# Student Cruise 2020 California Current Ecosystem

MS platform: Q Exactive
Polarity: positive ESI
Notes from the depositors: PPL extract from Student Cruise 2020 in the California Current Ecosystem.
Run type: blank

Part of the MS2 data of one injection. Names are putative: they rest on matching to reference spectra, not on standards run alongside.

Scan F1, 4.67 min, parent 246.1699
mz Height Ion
95.0496 402 C6H7O+
99.0445 262 C5H7O2+
101.0601 347 C5H9O2+
107.0495 313 C7H7O+
147.1168 652 C11H15+ (loss of CH9NO4)
151.0756 482 C9H11O2+ (loss of C3H13NO2)
151.1116 448 C10H15O+ (loss of C2H9NO3)
165.0910 224 C10H13O2+ (loss of C2H11NO2)
193.1225 555 C12H17O2+ (loss of 2 H2O + NH3)
211.1329 999 C12H19O3+ (loss of H2O + NH3)
Call: The ion is C12H24NO4+. Confidence 1.00.

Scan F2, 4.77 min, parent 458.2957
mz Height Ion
87.0446 237 C4H7O2+
89.0602 999 C4H9O2+
131.0705 62 C6H11O3+
133.0860 535 C6H13O3+
175.0963 35
177.1122 131 C8H17O4+
441.2691 40
458.2959 351 C20H44NO10+ (precursor)
Call: Likely formula C20H40O10 ([M+NH4]+, ion C20H44NO10+). Likely class: Organooxygen compounds. Confidence 0.92.
Possible structures (probability): 1,4,7,10,13,16,19,22,25,28-decaoxacyclotriacontane, C1COCCOCCOCCOCCOCCOCCOCCOCCOCCO1 as [M+NH4]+: 15% | NCCOCCOCCOCCOCCOCCOCCOCCOCCOCCO as [M+H]+: 11% | C=COCCOCCOCCOCCOCCOCCOCCOCCOCCO as [M+NH4]+ (in silico): 8% | something else: 66%

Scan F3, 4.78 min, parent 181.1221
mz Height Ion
81.0705 156 C6H9+
93.0703 100 C7H9+ (loss of C4H8O2)
95.0496 91 C6H7O+ (loss of C5H10O)
99.0445 999 C5H7O2+ (loss of C6H10)
121.0649 68 C8H9O+ (loss of C3H8O)
121.1014 264
123.0806 181 C8H11O+ (loss of C3H6O)
139.1118 121 C9H15O+ (loss of C2H2O)
145.1013 101 C11H13+ (loss of 2 H2O)
163.1117 275 C11H15O+ (loss of H2O)
Call: The ion is C11H17O2+. Confidence 1.00.

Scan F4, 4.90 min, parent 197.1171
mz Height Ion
91.0547 374 C7H7+
101.0237 590 C4H5O3+ (loss of C7H12)
113.0599 558 C6H9O2+ (loss of C5H8O)
119.0857 573 C9H11+ (loss of C2H6O3)
133.1012 658 C10H13+ (loss of CH2O2 + H2O)
137.0960 699 C9H13O+ (loss of C2H4O2)
151.1117 999 C10H15O+ (loss of CH2O2)
161.0960 285 C11H13O+ (loss of 2 H2O)
179.1065 855 C11H15O2+ (loss of H2O)
197.1170 383 C11H17O3+ (precursor)
Call: The ion is C11H17O3+. Confidence 1.00.

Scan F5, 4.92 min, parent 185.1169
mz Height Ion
79.0548 145 C6H7+
84.9602 279
93.0704 250 C7H9+ (loss of C3H8O3)
107.0859 493 C8H11+ (loss of C2H6O3)
121.1014 319
125.0963 290 C8H13O+ (loss of C2H4O2)
131.0856 221 C10H11+ (loss of 3 H2O)
149.0961 999 C10H13O+ (loss of 2 H2O)
167.1066 452 C10H15O2+ (loss of H2O)
185.1152 197
Call: The ion is C10H17O3+. Confidence 1.00.

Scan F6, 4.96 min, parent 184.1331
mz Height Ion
81.0704 313 C6H9+
93.0703 480 C7H9+ (loss of C3H9NO2)
95.0860 225 C7H11+ (loss of C3H7NO2)
97.1016 376 C7H13+ (loss of C3H5NO2)
120.0890 267
121.1014 999
138.1277 604 C9H16N+ (loss of CH2O2)
139.1117 555 C9H15O+ (loss of CH3NO)
156.1383 216 C9H18NO+ (loss of CO)
184.1330 732 C10H18NO2+ (precursor)
Call: The ion is C10H18NO2+. Confidence 1.00.

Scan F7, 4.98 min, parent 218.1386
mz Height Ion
91.0546 61 C7H7+
95.0859 80 C7H11+
101.0237 96 C4H5O3+
109.1014 62 C8H13+
119.0857 429 C9H11+ (loss of CH9NO4)
137.0960 537 C9H13O+ (loss of CH7NO3)
155.1065 49 C9H15O2+ (loss of CH5NO2)
165.0909 86 C10H13O2+ (loss of 2 H2O + NH3)
183.1015 85 C10H15O3+ (loss of H2O + NH3)
201.1120 999 C10H17O4+ (loss of NH3)
Call: Likely formula C10H16O4 ([M+NH4]+, ion C10H20NO4+). Confidence 0.99.

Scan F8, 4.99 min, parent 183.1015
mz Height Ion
91.0547 582 C7H7+ (loss of C3H8O3)
93.0704 316 C7H9+ (loss of C3H6O3)
95.0860 535 C7H11+ (loss of C3H4O3)
109.1015 305 C8H13+ (loss of C2H2O3)
113.0600 397 C6H9O2+ (loss of C4H6O)
113.9640 680
119.0857 999 C9H11+ (loss of CH2O2 + H2O)
123.0806 202 C8H11O+ (loss of C2H4O2)
131.9744 234
137.0961 502 C9H13O+ (loss of CH2O2)
Call: The ion is C10H15O3+. Confidence 1.00.

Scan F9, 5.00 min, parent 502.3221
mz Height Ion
87.0446 272 C4H7O2+
89.0602 999 C4H9O2+
131.0702 74 C6H11O3+
133.0860 498 C6H13O3+
175.0970 32
177.1119 110 C8H17O4+
502.3220 266 C22H48NO11+ (precursor)
Call: The ion is C22H48NO11+. Confidence 1.00.
Possible structures (probability): NCCOCCOCCOCCOCCOCCOCCOCCOCCOCCOCCO as [M+H]+: 14% | C=COCCOCCOCCOCCOCCOCCOCCOCCOCCOCCO as [M+NH4]+: 14% | 1,4,7,10,13,16,19,22,25,28,31-undecaoxacyclotritriacontane, C1COCCOCCOCCOCCOCCOCCOCCOCCOCCOCCO1 as [M+NH4]+: 6% | CC(C)(C)OC(=O)COCCOCCOCCOCCOCCOCCOCCOCCO as [M+NH4]+: 3% | something else: 63%

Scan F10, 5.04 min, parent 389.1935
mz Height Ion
87.0446 117 C4H7O2+
89.0603 999 C4H9O2+
90.0191 201
107.0262 718 C4H8ClO+
133.0860 491 C6H13O3+
151.0520 434 C6H12ClO2+
177.1123 78 C8H17O4+
195.0784 131 C8H16ClO3+
372.1850 49
Call: The ion is C16H34ClO8+. Another ion of the same compound would help confirm this. Confidence 0.91.

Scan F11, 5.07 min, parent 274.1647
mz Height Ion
111.0808 140 C7H11O+
113.0600 245 C6H9O2+
133.1013 308 C10H13+
175.1117 390 C12H15O+ (loss of CH9NO4)
193.1224 884 C12H17O2+ (loss of CH7NO3)
203.1067 353 C13H15O2+ (loss of H9NO3)
211.1329 169 C12H19O3+ (loss of CH5NO2)
221.1171 634 C13H17O3+ (loss of 2 H2O + NH3)
239.1277 999 C13H19O4+ (loss of H2O + NH3)
257.1383 312 C13H21O5+ (loss of NH3)
Call: Likely formula C13H20O5 ([M+NH4]+, ion C13H24NO5+). Confidence 0.96.
Possible structures for C13H20O5 [M+NH4]+ (probability): CC1CC(C)(C2OC(=O)C(C)C(O)C2C)OC1=O: 37% | CC(=O)C1(C)CC2(O)CC(C)(C(C)=O)OC2(C)O1: 8% | something else: 55%

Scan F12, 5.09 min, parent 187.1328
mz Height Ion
81.0704 260 C6H9+
85.0653 836 C5H9O+
91.0547 278 C7H7+ (loss of C3H12O3)
93.0703 111 C7H9+ (loss of C3H10O3)
105.0703 262 C8H9+ (loss of C2H10O3)
107.0859 299 C8H11+ (loss of C2H8O3)
109.1015 455 C8H13+ (loss of C2H6O3)
133.1012 999 C10H13+ (loss of 3 H2O)
151.1117 486 C10H15O+ (loss of 2 H2O)
169.1223 198 C10H17O2+ (loss of H2O)
Call: The ion is C10H19O3+. Confidence 0.94.

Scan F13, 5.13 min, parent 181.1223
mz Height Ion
81.0705 118 C6H9+
93.0704 130 C7H9+ (loss of C4H8O2)
95.0860 109 C7H11+ (loss of C4H6O2)
99.0445 138 C5H7O2+ (loss of C6H10)
109.0651 676 C7H9O+ (loss of C4H8O)
121.1014 230
123.0806 999 C8H11O+ (loss of C3H6O)
139.0752 108 C8H11O2+ (loss of C3H6)
163.1117 192 C11H15O+ (loss of H2O)
181.1220 233 C11H17O2+ (precursor)
Call: The ion is C11H17O2+. Confidence 1.00.

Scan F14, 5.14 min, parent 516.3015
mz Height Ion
89.0602 370 C4H9O2+
111.0446 154 C6H7O2+
133.0863 252 C6H13O3+
155.0703 542 C8H11O3+
173.0810 999 C8H13O4+
177.1124 135 C8H17O4+
217.1078 176 C10H17O5+
261.1335 200 C12H21O6+
305.1604 117
481.2639 154
Call: Likely formula C22H42O12 ([M+NH4]+, ion C22H46NO12+). Confidence 0.95.
Possible structures for C22H42O12 [M+NH4]+ (probability): O=C(O)CCCCC(=O)OCCOCCOCCOCCOCCOCCOCCOCCO: 30% | something else: 70%

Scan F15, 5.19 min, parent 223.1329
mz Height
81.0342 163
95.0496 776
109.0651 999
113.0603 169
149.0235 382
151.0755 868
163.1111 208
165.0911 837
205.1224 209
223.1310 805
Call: Unknown.

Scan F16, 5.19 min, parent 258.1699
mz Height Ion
95.0497 335 C6H7O+
109.0652 473 C7H9O+
113.0601 290 C6H9O2+
151.0754 467
159.0651 261 C7H11O4+ (loss of C6H13N)
163.1113 195 C11H15O+ (loss of C2H9NO3)
165.0911 521 C10H13O2+ (loss of C3H11NO2)
205.1221 288 C13H17O2+ (loss of 2 H2O + NH3)
223.1328 999 C13H19O3+ (loss of H2O + NH3)
241.1427 161
Call: Likely formula C13H20O4 ([M+NH4]+, ion C13H24NO4+). Confidence 0.94.

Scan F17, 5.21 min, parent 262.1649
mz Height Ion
111.0444 350 C6H7O2+
121.1014 133
125.0599 486 C7H9O2+
135.1169 243 C10H15+
145.1012 112 C11H13+
163.1117 999 C11H15O+ (loss of CH9NO4)
181.1224 508 C11H17O2+ (loss of CH7NO3)
191.1067 201 C12H15O2+ (loss of H9NO3)
209.1173 814 C12H17O3+ (loss of 2 H2O + NH3)
227.1278 447 C12H19O4+ (loss of H2O + NH3)
Call: Likely formula C12H20O5 ([M+NH4]+, ion C12H24NO5+). Confidence 0.99.

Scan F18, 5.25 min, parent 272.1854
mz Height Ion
95.0496 999 C6H7O+
99.0445 417 C5H7O2+
121.0650 225 C8H9O+
127.0755 388 C7H11O2+
161.0960 370 C11H13O+
219.1378 865 C14H19O2+ (loss of 2 H2O + NH3)
237.1119 285
237.1471 192
249.0626 208
255.1241 208
Call: Likely formula C14H22O4 ([M+NH4]+, ion C14H26NO4+). Confidence 0.98.

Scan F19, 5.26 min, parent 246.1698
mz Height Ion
81.0705 333 C6H9+
107.0858 326 C8H11+
109.0651 981 C7H9O+
129.0547 315 C6H9O3+
135.0805 345 C9H11O+
147.0652 395 C6H11O4+ (loss of C6H13N)
147.1168 999 C11H15+ (loss of CH9NO4)
165.0910 975 C10H13O2+ (loss of C2H11NO2)
193.1224 979 C12H17O2+ (loss of 2 H2O + NH3)
211.1340 712 C12H19O3+ (loss of H2O + NH3)
Call: The ion is C12H24NO4+. Confidence 1.00.

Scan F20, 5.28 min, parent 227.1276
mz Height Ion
121.1014 190
131.0857 108 C10H11+ (loss of C2H8O4)
145.1012 265 C11H13+ (loss of CH6O4)
149.0960 218 C10H13O+ (loss of C2H6O3)
163.1118 385 C11H15O+ (loss of CH2O2 + H2O)
173.0963 133 C12H13O+ (loss of 3 H2O)
181.1222 145 C11H17O2+ (loss of CH2O2)
191.1066 658 C12H15O2+ (loss of 2 H2O)
209.1172 999 C12H17O3+ (loss of H2O)
227.1274 115 C12H19O4+ (precursor)
Call: The ion is C12H19O4+. Confidence 1.00.

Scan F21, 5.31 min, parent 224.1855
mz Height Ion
83.0861 59 C6H11+
89.0602 999 C4H9O2+
101.0965 127 C6H13O+
107.0705 38
133.0860 330
145.1224 146 C8H17O2+ (loss of C2H9NO2)
151.0965 357 C6H15O4+ (loss of C4H11N)
207.1591 380 C10H23O4+ (loss of NH3)
Call: C10H22O4, seen as [M+NH4]+; assigned to Triethylene glycol monobutyl ether, CCCCOCCOCCOCCO. Likely class: Organooxygen compounds. Confidence 0.96.
Possible structures for C10H22O4 [M+NH4]+ (probability): Triethylene glycol monobutyl ether, CCCCOCCOCCOCCO: 96% | something else: 4%

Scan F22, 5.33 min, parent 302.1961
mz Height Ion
97.0652 246 C6H9O+
99.0445 564 C5H7O2+
111.0807 218 C7H11O+
113.0598 274 C6H9O2+
123.0806 276 C8H11O+
139.0754 383 C8H11O2+
141.0911 219 C8H13O2+
209.1173 999 C12H17O3+ (loss of C3H11NO2)
249.1484 660 C15H21O3+ (loss of 2 H2O + NH3)
267.1593 911 C15H23O4+ (loss of H2O + NH3)
Call: Likely formula C15H24O5 ([M+NH4]+, ion C15H28NO5+). Confidence 0.92.

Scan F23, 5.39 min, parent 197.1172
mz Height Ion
91.0547 278 C7H7+
95.0860 388 C7H11+
109.1016 373 C8H13+ (loss of C3H4O3)
133.1012 759 C10H13+ (loss of CH2O2 + H2O)
137.0961 494 C9H13O+ (loss of C2H4O2)
151.1116 594 C10H15O+ (loss of CH2O2)
155.1066 999 C9H15O2+ (loss of C2H2O)
161.0959 296 C11H13O+ (loss of 2 H2O)
179.1065 698 C11H15O2+ (loss of H2O)
197.1172 759 C11H17O3+ (precursor)
Call: The ion is C11H17O3+. Confidence 1.00.

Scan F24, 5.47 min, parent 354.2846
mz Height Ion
99.0809 51 C6H11O+
115.0759 45 C6H11O2+
117.0913 999 C6H13O2+
175.1330 412 C9H19O3+
193.1433 104 C9H21O4+
233.1747 88
251.1852 54 C12H27O5+
309.2270 762
Call: Likely formula C17H36O6 ([M+NH4]+, ion C17H40NO6+). Confidence 0.98.
Possible structures for C17H36O6 [M+NH4]+ (probability): CCOCC(C)OCC(C)OCC(C)OCC(C)OCC(C)O: 43% | CCOC(C)COC(C)COC(C)COC(C)COC(C)CO: 11% | CCOCCCOCCCOCCCOCCCOCCCO (in silico): 3% | something else: 43%

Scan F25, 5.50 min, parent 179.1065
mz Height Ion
81.0341 143 C5H5O+ (loss of C6H10O)
91.0548 176 C7H7+ (loss of C4H8O2)
105.0703 336 C8H9+ (loss of C3H6O2)
109.1016 127 C8H13+ (loss of C3H2O2)
119.0860 123 C9H11+ (loss of C2H4O2)
133.1012 766 C10H13+ (loss of CH2O2)
137.0962 205 C9H13O+ (loss of C2H2O)
151.1118 791 C10H15O+ (loss of CO)
161.0962 171 C11H13O+ (loss of H2O)
179.1066 999 C11H15O2+ (precursor)
Call: The ion is C11H15O2+. Possibly formed in the source. Confidence 1.00.

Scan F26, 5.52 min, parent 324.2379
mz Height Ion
75.0447 34
97.0652 244 C6H9O+
115.0756 999 C6H11O2+
117.0913 169 C6H13O2+
132.0445 40
173.1172 44 C9H17O3+
175.1330 34
289.2014 30
Call: Likely formula C15H30O6 ([M+NH4]+, ion C15H34NO6+). Confidence 0.99.

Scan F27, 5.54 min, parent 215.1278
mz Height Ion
91.0547 103 C7H7+
105.0702 131 C8H9+
107.0858 127 C8H11+
109.1014 220 C8H13+
133.1012 999 C10H13+ (loss of CH6O4)
151.1117 867 C10H15O+ (loss of CH2O2 + H2O)
169.1222 75 C10H17O2+ (loss of CH2O2)
179.1066 581 C11H15O2+ (loss of 2 H2O)
197.1172 168 C11H17O3+ (loss of H2O)
215.1276 134 C11H19O4+ (precursor)
Call: The ion is C11H19O4+. Confidence 1.00.

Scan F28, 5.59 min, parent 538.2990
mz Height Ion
87.0447 96 C4H7O2+
89.0602 999 C4H9O2+
107.0261 842 C4H8ClO+
131.0705 35
133.0860 689 C6H13O3+
151.0521 665 C6H12ClO2+
177.1122 137 C8H17O4+
195.0783 308 C8H16ClO3+
239.1044 39
521.2722 103 C22H46ClO11+ (loss of NH3)
Call: Likely formula C22H45ClO11 ([M+NH4]+, ion C22H49ClNO11+). Likely class: Organooxygen compounds. Confidence 0.96.
Possible structures for C22H45ClO11 [M+NH4]+ (probability): OCCOCCOCCOCCOCCOCCOCCOCCOCCOCCOCCCl: 46% | something else: 54%

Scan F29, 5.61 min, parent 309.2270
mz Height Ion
81.0704 342 C6H9+
83.0861 94 C6H11+
85.0653 424 C5H9O+
97.0652 82 C6H9O+
99.0809 999 C6H11O+
117.0912 362 C6H13O2+
143.1066 201 C8H15O2+
157.1223 219 C9H17O2+
175.1329 186 C9H19O3+
309.2263 184 C15H33O6+ (precursor)
Call: Likely formula C15H32O6 ([M+H]+, ion C15H33O6+). Likely class: Organooxygen compounds. Confidence 0.96.
Possible structures for C15H32O6 [M+H]+ (probability): 1-[2,2-bis(2-hydroxypropoxymethyl)butoxy]propan-2-ol, CCC(COCC(C)O)(COCC(C)O)COCC(C)O: 8% | 3-[2,2-bis(3-hydroxypropoxymethyl)butoxy]propan-1-ol, CCC(COCCCO)(COCCCO)COCCCO: 7% | something else: 85%

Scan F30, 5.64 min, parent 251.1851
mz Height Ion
83.0860 43 C6H11+
89.0602 999 C4H9O2+
101.0966 83 C6H13O+
107.0706 35 C4H11O3+
133.0860 274 C6H13O3+
145.1225 112 C8H17O2+
177.1120 39 C8H17O4+ (loss of C4H10O)
195.1228 80 C8H19O5+ (loss of C4H8)
233.1173 36
251.1824 116
Call: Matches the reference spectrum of Tetraethyleneglycol monobutyl ether. Formula C12H26O5, ion [M+H]+, structure CCCCOCCOCCOCCOCCO.

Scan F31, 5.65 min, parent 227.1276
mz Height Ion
107.0495 131 C7H7O+
121.1014 73
131.0856 82 C10H11+ (loss of C2H8O4)
145.1012 177 C11H13+ (loss of CH6O4)
155.0855 280 C12H11+ (loss of H8O4)
163.1118 125 C11H15O+ (loss of CH2O2 + H2O)
173.0961 495 C12H13O+ (loss of 3 H2O)
191.1067 999 C12H15O2+ (loss of 2 H2O)
209.1173 186 C12H17O3+ (loss of H2O)
227.1277 188 C12H19O4+ (precursor)
Call: The ion is C12H19O4+. Confidence 1.00.

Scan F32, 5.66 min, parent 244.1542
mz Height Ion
107.0495 66 C7H7O+
127.0755 109 C7H11O2+
145.1012 106 C11H13+ (loss of CH9NO4)
155.0855 152 C12H11+ (loss of H11NO4)
163.1117 87 C11H15O+ (loss of CH7NO3)
173.0961 320 C12H13O+ (loss of H9NO3)
181.1223 47
191.1066 999 C12H15O2+ (loss of 2 H2O + NH3)
209.1172 360 C12H17O3+ (loss of H2O + NH3)
227.1277 722 C12H19O4+ (loss of NH3)
Call: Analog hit: a known compound | NC(CCCCCC(=O)O)CCCCC(=O)O | [M+H]+ | delta -2.0157 | -H2. Likely C12H21NO4, observed as [M+H]+. The link is tentative.

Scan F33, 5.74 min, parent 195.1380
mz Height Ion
93.0703 355 C7H9+
95.0496 565 C6H7O+
95.0860 490 C7H11+
99.0445 516 C5H7O2+ (loss of C7H12)
119.0858 352 C9H11+ (loss of C3H8O2)
121.0651 303 C8H9O+ (loss of C4H10O)
135.1169 999 C10H15+ (loss of C2H4O2)
137.0961 285 C9H13O+ (loss of C3H6O)
149.0234 258
177.1272 305 C12H17O+ (loss of H2O)
Call: The ion is C12H19O2+. Confidence 1.00.

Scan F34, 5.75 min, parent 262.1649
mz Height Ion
109.1014 103 C8H13+
111.0443 292 C6H7O2+
145.1012 74 C11H13+
153.1273 112 C10H17O+
163.1116 392 C11H15O+ (loss of CH9NO4)
173.0961 91 C12H13O+ (loss of H11NO4)
181.1222 491 C11H17O2+ (loss of CH7NO3)
191.1066 675 C12H15O2+ (loss of H9NO3)
209.1172 264 C12H17O3+ (loss of 2 H2O + NH3)
227.1276 999 C12H19O4+ (loss of H2O + NH3)
Call: Likely formula C12H20O5 ([M+NH4]+, ion C12H24NO5+). Confidence 0.98.
Possible structures for C12H20O5 [M+NH4]+ (probability): 4-Oxododecanedioic acid, O=C(O)CCCCCCCC(=O)CCC(=O)O: 30% | 6-Oxododecanedioic acid, O=C(O)CCCCCC(=O)CCCCC(=O)O: 4% | something else: 66%

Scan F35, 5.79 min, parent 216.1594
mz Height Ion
93.0703 72 C7H9+
97.0652 69 C6H9O+
107.0858 86 C8H11+
135.1168 311 C10H15+ (loss of CH7NO3)
152.1433 281 C10H18N+ (loss of CH2O2 + H2O)
153.1273 166 C10H17O+ (loss of CH5NO2)
163.1116 56 C11H15O+ (loss of 2 H2O + NH3)
170.1538 91 C10H20NO+ (loss of CH2O2)
180.1382 126 C11H18NO+ (loss of 2 H2O)
198.1488 999 C11H20NO2+ (loss of H2O)
Call: Likely formula C11H21NO3 ([M+H]+, ion C11H22NO3+). Confidence 1.00.
Possible structures for C11H21NO3 [M+H]+ (probability): 11-amino-11-oxoundecanoic acid, NC(=O)CCCCCCCCCC(=O)O (in silico): 19% | 11-amino-2-oxoundecanoic acid, NCCCCCCCCCC(=O)C(=O)O: 3% | something else: 78%

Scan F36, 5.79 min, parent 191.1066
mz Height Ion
91.0547 156 C7H7+
93.0704 157 C7H9+ (loss of C5H6O2)
107.0859 193 C8H11+ (loss of C4H4O2)
121.1014 250
131.0858 247 C10H11+ (loss of C2H4O2)
135.1168 187 C10H15+ (loss of C2O2)
145.1012 495 C11H13+ (loss of CH2O2)
163.1118 999 C11H15O+ (loss of CO)
173.0961 393 C12H13O+ (loss of H2O)
191.1065 851 C12H15O2+ (precursor)
Call: The ion is C12H15O2+. Confidence 1.00. Possibly an in-source product of F34.

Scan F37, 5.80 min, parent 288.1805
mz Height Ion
123.0806 174 C8H11O+
147.1169 274 C11H15+
151.0753 143 C9H11O2+
171.1167 223 C13H15+
173.1324 124 C13H17+
189.1274 404 C13H17O+ (loss of CH9NO4)
207.1380 999 C13H19O2+ (loss of CH7NO3)
217.1224 335 C14H17O2+ (loss of H9NO3)
235.1329 618 C14H19O3+ (loss of 2 H2O + NH3)
253.1434 987 C14H21O4+ (loss of H2O + NH3)
Call: Level 3: related to the [M+NH4]+ ion of 4-Oxododecanedioic acid, O=C(O)CCCCCCCC(=O)CCC(=O)O, with +C2H2 (+26.0157 Da). Likely C14H22O5, observed as [M+NH4]+. The scaffold is a hypothesis.

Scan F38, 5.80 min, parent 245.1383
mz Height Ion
109.1015 196 C8H13+
111.0444 743 C6H7O2+
111.0808 202 C7H11O+
135.1169 199 C10H15+
153.1274 326 C10H17O+ (loss of C2H4O4)
163.1117 789 C11H15O+ (loss of CH6O4)
181.1223 899 C11H17O2+ (loss of CH2O2 + H2O)
191.1066 999 C12H15O2+ (loss of 3 H2O)
209.1171 224 C12H17O3+ (loss of 2 H2O)
227.1277 602 C12H19O4+ (loss of H2O)
Call: Likely formula C12H20O5 ([M+H]+, ion C12H21O5+). Confidence 0.97.
Possible structures for C12H20O5 [M+H]+ (probability): 4-Oxododecanedioic acid, O=C(O)CCCCCCCC(=O)CCC(=O)O: 18% | something else: 82%
